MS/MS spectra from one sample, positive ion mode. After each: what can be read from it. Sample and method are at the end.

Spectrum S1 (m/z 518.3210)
intense (above 30% of base peak) at m/z 355.3250, 457.2624, 475.2795 [C22H45NaO7P+ (loss of C2H5N)], 476.2868.
moderate (10-30%) at m/z 120.9669, 175.1531, 184.0719, 377.3047, 477.2909, 518.3199 [C24H50NNaO7P+ precursor].
Annotation: The ion is C24H50NNaO7P+. Class: Glycerophospholipids. Estimated probability 0.98. tR 7.8 min.

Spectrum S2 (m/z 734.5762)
intense (above 30% of base peak) at m/z 282.2802 [C18H36NO+], 554.5130 [C34H68NO4+], 555.5119 [C38H67O2+], 572.5228 [C34H70NO5+].
moderate (10-30%) at m/z 264.2685 [C18H34N+], 300.2908 [C18H38NO2+], 314.2692 [C18H36NO3+], 536.5031 [C34H66NO3+], 573.5234.
faint (below 10%) at m/z 265.2502.
Annotation: Ion C40H80NO10+, likely [M+H]+ of C40H79NO10; structure open. Class: Sphingolipids. Estimated probability 0.97. tR 10.2 min.

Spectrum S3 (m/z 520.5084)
intense (above 30% of base peak) at m/z 264.2692 [C18H34N+].
moderate (10-30%) at m/z 82.0675, 181.9499, 252.2695 [C17H34N+], 254.8281, 265.2783, 266.2825, 283.2768, 317.2150, 517.3416.
Annotation: Head-group and chain ions give ceramide: Cer 18:1;O2/16:0, C34H67NO3, [M+H-H2O]+. tR 12.8 min.

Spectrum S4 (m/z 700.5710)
intense (above 30% of base peak) at m/z 264.2688 [C18H34N+], 698.4395.
moderate (10-30%) at m/z 250.1433 [C14H20NO3+], 259.1037, 265.2720, 282.2746, 520.5078 [C34H66NO2+], 663.0167, 682.5604 [C40H76NO7+ (loss of H2O)], 698.9517.
Annotation: hexosylceramide; HexCer 18:1;O2/16:0; C40H77NO8; [M+H]+. tR 11.0 min.

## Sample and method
Organism: Mus musculus
Acquired on: maXis
Preparation in this study: Frozen duodenum extracted with methanol-water (7:3); reverse-phase C18 LC-MS on a Bruker maXis impact HD, electrospray positive mode.
Sample: extract: methanol-water (7:3); method: C18 reverse phase, ESI positive, maXis impact HD; material: duodenum tissue; genotype: specific pathogen free
Project: GF vs. SPF Mouse Duodenum
MassIVE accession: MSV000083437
